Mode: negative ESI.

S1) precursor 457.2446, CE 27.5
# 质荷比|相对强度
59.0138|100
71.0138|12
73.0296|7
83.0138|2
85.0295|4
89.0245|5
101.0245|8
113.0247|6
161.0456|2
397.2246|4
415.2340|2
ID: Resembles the [M+HCOO]- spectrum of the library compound (CC1=CC2C(CC1OC1OC(CO)C(O)C(O)C1O)C(C)CC(=O)C2C(C)C, m/z 443.2287); the precursor differs by +CH2. 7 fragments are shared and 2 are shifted. Likely C22H36O7, observed as [M+HCOO]-. Suggests one more CH2 (methylated form or homolog). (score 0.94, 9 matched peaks).
Peaks:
59.0138 C2H3O2-
71.0138 C3H3O2-
73.0296 C3H5O2-
85.0295 C4H5O2-
89.0245 C3H5O3-
101.0245 C4H5O3-
113.0247 C5H5O3-
161.0456 C6H9O5-
397.2246 C21H33O7- (loss of C2H4O2)

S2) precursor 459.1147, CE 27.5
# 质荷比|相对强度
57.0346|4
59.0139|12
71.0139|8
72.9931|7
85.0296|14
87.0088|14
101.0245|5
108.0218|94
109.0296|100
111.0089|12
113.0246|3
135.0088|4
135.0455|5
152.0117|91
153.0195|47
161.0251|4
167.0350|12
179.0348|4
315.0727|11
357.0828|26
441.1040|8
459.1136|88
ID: Ion C19H23O13-, likely [M-H]- of C19H24O13; structure open. Confidence 1.00.
Peaks:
57.0346 C3H5O-
59.0139 C2H3O2-
71.0139 C3H3O2-
72.9931 C2HO3-
85.0296 C4H5O2-
87.0088 C3H3O3-
101.0245 C4H5O3-
108.0218 C6H4O2-•
109.0296 C6H5O2-
111.0089 C5H3O3-
135.0455 C8H7O2-
152.0117 C7H4O4-•
153.0195 C7H5O4-
167.0350 C8H7O4-
315.0727 C13H15O9-
357.0828 C15H17O10-
441.1040 C19H21O12- (loss of H2O)
459.1136 precursor

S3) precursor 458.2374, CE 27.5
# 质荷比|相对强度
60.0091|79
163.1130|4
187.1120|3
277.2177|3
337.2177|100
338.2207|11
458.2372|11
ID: Unassigned.

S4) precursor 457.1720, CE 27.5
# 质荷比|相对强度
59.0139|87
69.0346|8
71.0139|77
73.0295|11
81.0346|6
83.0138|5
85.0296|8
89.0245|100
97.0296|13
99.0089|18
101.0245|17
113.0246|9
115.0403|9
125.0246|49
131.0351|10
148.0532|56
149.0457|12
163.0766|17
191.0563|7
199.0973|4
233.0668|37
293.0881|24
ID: Ion C21H29O11-, likely [M-H]- of C21H30O11; structure open. Likely class: Organooxygen compounds. Confidence 1.00.
Peaks:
59.0139 C2H3O2-
69.0346 C4H5O-
71.0139 C3H3O2-
73.0295 C3H5O2-
81.0346 C5H5O-
83.0138 C4H3O2-
85.0296 C4H5O2-
89.0245 C3H5O3-
97.0296 C5H5O2-
99.0089 C4H3O3-
101.0245 C4H5O3-
113.0246 C5H5O3-
115.0403 C5H7O3-
125.0246 C6H5O3-
131.0351 C5H7O4-
148.0532 C9H8O2-•
149.0457 C5H9O5-
163.0766 C10H11O2-
191.0563 C7H11O6-
233.0668 C9H13O7-
293.0881 C11H17O9-
Structure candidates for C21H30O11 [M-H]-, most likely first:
2-Methoxy-4-allylphenyl 6-O-apio-furanosyl-glucopyranoside, C=CCc1ccc(OC2OC(COC3OCC(O)(CO)C3O)C(O)C(O)C2O)c(OC)c1 (0.46)
Gein, C=CCc1ccc(OC2OC(COC3OCC(O)C(O)C3O)C(O)C(O)C2O)c(OC)c1 (0.05)
other (0.49)

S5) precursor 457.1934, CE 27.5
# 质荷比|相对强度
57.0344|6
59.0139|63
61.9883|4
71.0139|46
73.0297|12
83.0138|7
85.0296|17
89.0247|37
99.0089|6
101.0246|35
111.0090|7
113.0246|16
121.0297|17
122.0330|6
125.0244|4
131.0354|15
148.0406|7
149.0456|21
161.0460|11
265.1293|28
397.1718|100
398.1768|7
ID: Level 3: related to the [M+CH3COO]- ion of Trehalose, OCC1OC(OC2OC(CO)C(O)C(O)C2O)C(O)C(O)C1O, with +C4H8 (+56.0626 Da). 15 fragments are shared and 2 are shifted. Formula C16H30O11, [M+CH3COO]-. Treat the relationship as a lead only. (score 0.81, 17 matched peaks).
Peaks:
57.0344 C3H5O-
59.0139 C2H3O2-
71.0139 C3H3O2-
73.0297 C3H5O2-
83.0138 C4H3O2-
85.0296 C4H5O2-
89.0247 C3H5O3-
101.0246 C4H5O3-
113.0246 C5H5O3-
131.0354 C5H7O4-
149.0456 C5H9O5-
161.0460 C6H9O5-
397.1718 C16H29O11- (loss of C2H4O2)

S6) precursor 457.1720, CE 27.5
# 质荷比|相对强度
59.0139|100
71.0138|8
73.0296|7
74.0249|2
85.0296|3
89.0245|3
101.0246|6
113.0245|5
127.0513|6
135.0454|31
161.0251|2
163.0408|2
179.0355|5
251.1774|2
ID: The ion is C21H29O11-. Confidence 0.99.
Peaks:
59.0139 C2H3O2-
71.0138 C3H3O2-
73.0296 C3H5O2-
101.0246 C4H5O3-
113.0245 C5H5O3-
135.0454 C8H7O2-
179.0355 C9H7O4-

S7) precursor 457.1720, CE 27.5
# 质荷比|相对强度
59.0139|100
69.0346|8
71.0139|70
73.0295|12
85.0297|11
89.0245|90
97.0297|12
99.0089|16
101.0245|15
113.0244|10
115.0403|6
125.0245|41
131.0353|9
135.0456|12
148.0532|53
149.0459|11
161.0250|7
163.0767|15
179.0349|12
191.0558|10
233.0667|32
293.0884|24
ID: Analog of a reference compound (CC(C)=CCc1cc(OC2OC(COC3OCC(O)(CO)C3O)C(O)C(O)C2O)ccc1O); mass difference -14.0157, -CH2. 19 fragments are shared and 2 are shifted. Ion C21H29O11-, neutral C21H30O11. Reads as one CH2 fewer (demethylated form or lower homolog). The link is tentative. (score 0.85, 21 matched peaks).
Peaks:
59.0139 C2H3O2-
71.0139 C3H3O2-
73.0295 C3H5O2-
85.0297 C4H5O2-
89.0245 C3H5O3-
97.0297 C5H5O2-
99.0089 C4H3O3-
101.0245 C4H5O3-
113.0244 C5H5O3-
125.0245 C6H5O3-
131.0353 C5H7O4-
148.0532 C9H8O2-•
149.0459 C5H9O5-
163.0767 C10H11O2-
191.0558 C7H11O6-
233.0667 C9H13O7-
293.0884 C11H17O9-

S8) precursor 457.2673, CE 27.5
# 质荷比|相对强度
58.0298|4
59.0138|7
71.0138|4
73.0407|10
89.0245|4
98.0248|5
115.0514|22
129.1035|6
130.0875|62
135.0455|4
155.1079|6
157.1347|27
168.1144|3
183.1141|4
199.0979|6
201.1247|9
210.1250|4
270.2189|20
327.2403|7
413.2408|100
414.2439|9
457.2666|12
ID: Ion C21H37N4O7-, likely [M-H]- of C21H38N4O7; structure open. Likely class: Carboxylic acids and derivatives. Confidence 0.96.
Peaks:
58.0298 C2H4NO-
59.0138 C2H3O2-
73.0407 C2H5N2O-
98.0248 C4H4NO2-
115.0514 C4H7N2O2-
129.1035 C6H13N2O-
130.0875 C6H12NO2-
155.1079 C9H15O2-
157.1347 C8H17N2O-
199.0979 C10H15O4-
201.1247 C9H17N2O3-
210.1250 C10H16N3O2-
270.2189 C14H28N3O2-
327.2403 C16H31N4O3-
413.2408 C19H33N4O6- (loss of C2H4O)
457.2666 precursor

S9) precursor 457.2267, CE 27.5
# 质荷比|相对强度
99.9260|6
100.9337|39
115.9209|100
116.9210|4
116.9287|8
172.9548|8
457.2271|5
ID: No confident match or formula.

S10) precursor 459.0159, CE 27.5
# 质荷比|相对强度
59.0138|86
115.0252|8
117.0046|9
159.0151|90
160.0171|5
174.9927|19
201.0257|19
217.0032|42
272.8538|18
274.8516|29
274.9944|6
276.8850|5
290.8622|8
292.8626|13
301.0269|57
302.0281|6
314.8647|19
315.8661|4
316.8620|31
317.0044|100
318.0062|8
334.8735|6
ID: No confident match or formula.

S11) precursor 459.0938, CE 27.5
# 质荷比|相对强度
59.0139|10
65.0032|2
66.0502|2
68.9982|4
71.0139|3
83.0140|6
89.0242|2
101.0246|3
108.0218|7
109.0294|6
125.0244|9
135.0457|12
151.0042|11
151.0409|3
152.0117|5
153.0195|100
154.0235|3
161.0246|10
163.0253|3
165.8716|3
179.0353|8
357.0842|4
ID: Best ion formula, uncertain: C22H19O11-. Confidence 0.84.
Peaks:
59.0139 C2H3O2-
68.9982 C3HO2-
83.0140 C4H3O2-
109.0294 C6H5O2-
125.0244 C6H5O3-
135.0457 C8H7O2-
153.0195 C7H5O4-
161.0246 C9H5O3-
179.0353 C9H7O4-

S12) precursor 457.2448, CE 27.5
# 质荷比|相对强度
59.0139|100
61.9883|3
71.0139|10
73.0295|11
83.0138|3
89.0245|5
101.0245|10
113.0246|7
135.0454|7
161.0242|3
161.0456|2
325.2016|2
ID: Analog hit: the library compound | CC1=CC2C(CC1OC1OC(CO)C(O)C(O)C1O)C(C)CC(=O)C2C(C)C | [M+HCOO]- | delta +14.0157 | +CH2. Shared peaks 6, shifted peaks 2. Likely C22H36O7, observed as [M+HCOO]-. Suggests one more CH2 (methylated form or homolog). The scaffold is a hypothesis. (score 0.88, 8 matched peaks).
Peaks:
59.0139 C2H3O2-
71.0139 C3H3O2-
73.0295 C3H5O2-
89.0245 C3H5O3-
101.0245 C4H5O3-
113.0246 C5H5O3-
161.0456 C6H9O5-

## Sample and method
Species named by the depositors: Clematis chinensis
Mass spectrometer: Q Exactive
Dataset: Reference metabolome of Clematis chinensis, several tissues, redundant spectra removed
